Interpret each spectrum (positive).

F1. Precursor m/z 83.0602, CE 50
strong (>30%): 42.0338 [C2H4N+ (C2H3N lost)] 83.0603 [C4H7N2+ (precursor)]
weak (<5%): 43.0128 59.0493
Result: Composition C4H7N2+; not identified further. (p = 0.99). RT = 10.8 min

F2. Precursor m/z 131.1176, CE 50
strong (>30%): 131.1178 [C6H15N2O+ (precursor)]
medium (5-30%): 58.0730 70.0652 [C4H8N+ (C2H7NO lost)] 88.0757 [C4H10NO+ (C2H5N lost)] 128.9954
Result: Composition C6H15N2O+; not identified further. (p = 1.00). RT = 10.8 min

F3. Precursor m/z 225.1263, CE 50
strong (>30%): 58.0650 [C3H8N+ (C5H13NO3S lost)] 225.1270 [C8H21N2O3S+ (precursor)]
medium (5-30%): 77.9996 159.9681 168.0687 [C5H14NO3S+ (C3H7N lost)] 214.8094
Result: Composition C8H21N2O3S+; not identified further. (p = 0.94). RT = 10.8 min

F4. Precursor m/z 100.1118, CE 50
strong (>30%): 100.1119 [C6H14N+ (precursor)]
medium (5-30%): 55.0544 [C4H7+ (C2H7N lost)] 58.9583 83.0858 [C6H11+ (NH3 lost)]
Result: Composition C6H14N+; not identified further. (p = 1.00). RT = 10.7 min

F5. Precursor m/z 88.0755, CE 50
strong (>30%): 70.0651 [C4H8N+ (H2O lost)] 88.0756 [C4H10NO+ (precursor)]
medium (5-30%): 42.0124 43.0178 [C2H3O+ (C2H7N lost)] 43.0541 [C3H7+ (CH3NO lost)] 52.0424 56.0797
Result: Composition C4H10NO+; not identified further. (p = 1.00). RT = 10.8 min

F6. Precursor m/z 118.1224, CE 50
strong (>30%): 58.0650 [C3H8N+ (C3H8O lost)] 59.0728 72.0807 [C4H10N+ (C2H6O lost)]
medium (5-30%): 46.0135 55.0542 [C4H7+ (C2H9NO lost)] 118.1228 [C6H16NO+ (precursor)]
Result: Composition C6H16NO+; not identified further. Class: Organonitrogen compounds. (p = 1.00). RT = 10.8 min.
Structure candidates for C6H16NO [M]+, most likely first: 2-methylcholine, CC(O)C[N+](C)(C)C (0.10); not listed (0.90)

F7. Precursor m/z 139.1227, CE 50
strong (>30%): 139.1229 [C8H15N2+ (precursor)]
medium (5-30%): 70.0651 [C4H8N+ (C4H7N lost)] 92.1103 97.0762 [C5H9N2+ (C3H6 lost)] 98.0963 [C6H12N+ (C2H3N lost)] 111.0915 [C6H11N2+ (C2H4 lost)] 121.0396 124.0989
weak (<5%): 44.0495 [C2H6N+ (C6H9N lost)] 81.0898
Result: Composition C8H15N2+; not identified further. (p = 0.99). RT = 10.8 min

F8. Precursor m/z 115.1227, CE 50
strong (>30%): 72.0807 [C4H10N+ (C2H5N lost)]
medium (5-30%): 55.0541 [C4H7+ (C2H8N2 lost)] 70.0651 [C4H8N+ (C2H7N lost)] 98.0966 [C6H12N+ (NH3 lost)] 115.1234 [C6H15N2+ (precursor)]
weak (<5%): 44.0494
Result: C6H15N2+; most likely C6H14N2 as [M+H]+. No structure assigned. (p = 0.74). RT = 10.8 min.
Structure candidates for C6H14N2 [M+H]+, most likely first: 2,4,5-trimethylimidazolidine, CC1NC(C)C(C)N1 (0.05); 2-methyl-1,3-diazepane, CC1NCCCCN1 (0.04); N'-ethenylbutane-1,4-diamine, C=CNCCCCN (0.04); 2-(aziridin-1-yl)-2-methylpropan-1-amine, CC(C)(CN)N1CC1 (0.03); not listed (0.84)

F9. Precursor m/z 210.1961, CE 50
strong (>30%): 47.0368 49.0062 111.0916 [C6H11N2+ (C6H13N lost)] 139.1231 [C8H15N2+ (C4H9N lost)]
Result: Composition C12H24N3+; not identified further. (p = 0.93). RT = 10.8 min

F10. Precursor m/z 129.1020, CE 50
strong (>30%): 112.0994 129.1022 [C6H13N2O+ (precursor)]
medium (5-30%): 83.0600 [C4H7N2+ (C2H6O lost)] 103.0508 112.1126
Result: Composition C6H13N2O+; not identified further. (p = 1.00). RT = 10.8 min.
Structure candidates for C6H12N2O [M+H]+, most likely first: 1-oxido-4-aza-1-azoniabicyclo[2.2.2]octane, [O-][N+]12CCN(CC1)CC2 (0.22); 6-hydroxy-1,6-diazabicyclo[3.2.1]octane, ON1CN2CCCC1C2 (0.04); not listed (0.74)

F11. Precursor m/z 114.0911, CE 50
strong (>30%): 44.0494 [C2H6N+ (C4H6O lost)]
medium (5-30%): 43.0178 [C2H3O+ (C4H9N lost)] 72.0806 [C4H10N+ (C2H2O lost)] 86.0713 114.0913 [C6H12NO+ (precursor)]
weak (<5%): 49.0128 58.0648 101.1048
Result: Composition C6H12NO+; not identified further. (p = 0.97). RT = 10.8 min

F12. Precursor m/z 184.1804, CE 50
strong (>30%): 72.0808 [C4H10N+ (C6H12N2 lost)] 113.1074 [C6H13N2+ (C4H9N lost)]
medium (5-30%): 76.0588 96.0803 [C6H10N+ (C4H12N2 lost)]
Result: Composition C10H22N3+; not identified further. (p = 1.00). RT = 10.8 min

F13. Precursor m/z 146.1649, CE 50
strong (>30%): 72.0806 [C4H10N+ (C3H10N2 lost)]
medium (5-30%): 56.0528 58.0652 [C3H8N+ (C4H12N2 lost)] 86.0964 [C5H12N+ (C2H8N2 lost)] 112.1127
Result: C7H20N3+; most likely C7H19N3 as [M+H]+. No structure assigned. Class: Organonitrogen compounds. (p = 0.98). RT = 10.7 min.
Structure candidates for C7H19N3 [M+H]+, most likely first: spermidine, NCCCCNCCCN (0.30); not listed (0.70)

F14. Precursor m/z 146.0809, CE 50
strong (>30%): 72.0807 [C4H10N+ (C2H2O3 lost)]
medium (5-30%): 58.0653 [C3H8N+ (C3H4O3 lost)] 75.0919 112.1124 120.9658 129.1387 146.0816 [C6H12NO3+ (precursor)]
Result: C6H12NO3+; most likely C6H11NO3 as [M+H]+. No structure assigned. Class: Carboxylic acids and derivatives. (p = 0.97). RT = 10.8 min

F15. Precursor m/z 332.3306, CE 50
strong (>30%): 58.0650 [C3H8N+] 91.0541 [C7H7+] 332.3306 [C23H42N+ (precursor)]
medium (5-30%): 240.2681 [C16H34N+ (C7H8 lost)]
Result: [M]+ of C23H42N: Benzyl-dimethyl-tetradecylammonium, CCCCCCCCCCCCCC[N+](C)(C)Cc1ccccc1, or an isomer much like it. Class: Benzene and substituted derivatives. (p = 0.97). RT = 10.8 min.
Structure candidates for C23H42N [M]+, most likely first: Benzyl-dimethyl-tetradecylammonium, CCCCCCCCCCCCCC[N+](C)(C)Cc1ccccc1 (0.97); not listed (0.03)

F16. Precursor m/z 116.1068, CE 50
strong (>30%): 70.0650 [C4H8N+ (C2H6O lost)] 72.0807 [C4H10N+ (C2H4O lost)]
medium (5-30%): 43.0543 [C3H7+ (C3H7NO lost)] 73.0842 98.0963 [C6H12N+ (H2O lost)] 116.1062 [C6H14NO+ (precursor)]
Result: Composition C6H14NO+; not identified further. (p = 1.00). RT = 10.8 min

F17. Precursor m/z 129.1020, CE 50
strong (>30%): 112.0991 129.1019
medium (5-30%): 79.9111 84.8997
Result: Composition C6H13N2O+; not identified further. Possibly formed in the source. (p = 0.99). RT = 10.8 min

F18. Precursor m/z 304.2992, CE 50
strong (>30%): 58.0650 [C3H8N+] 91.0541 [C7H7+] 304.2999 [C21H38N+ (precursor)]
medium (5-30%): 212.2371 [C14H30N+ (C7H8 lost)]
weak (<5%): 205.1557
Result: [M]+ of C21H38N: Benzododecinium, CCCCCCCCCCCC[N+](C)(C)Cc1ccccc1, or an isomer much like it. Class: Benzene and substituted derivatives. (p = 0.97). RT = 10.8 min.
Structure candidates for C21H38N [M]+, most likely first: Benzododecinium, CCCCCCCCCCCC[N+](C)(C)Cc1ccccc1 (0.97); not listed (0.03)

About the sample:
Organism or sample type: Homo sapiens (uninfected)
Mass spectrometer: Thermo Orbitrap Exploris 240
Material: red blood cells
Time: 8 h
Health: uninfected
Dose: 41 µM
Sample: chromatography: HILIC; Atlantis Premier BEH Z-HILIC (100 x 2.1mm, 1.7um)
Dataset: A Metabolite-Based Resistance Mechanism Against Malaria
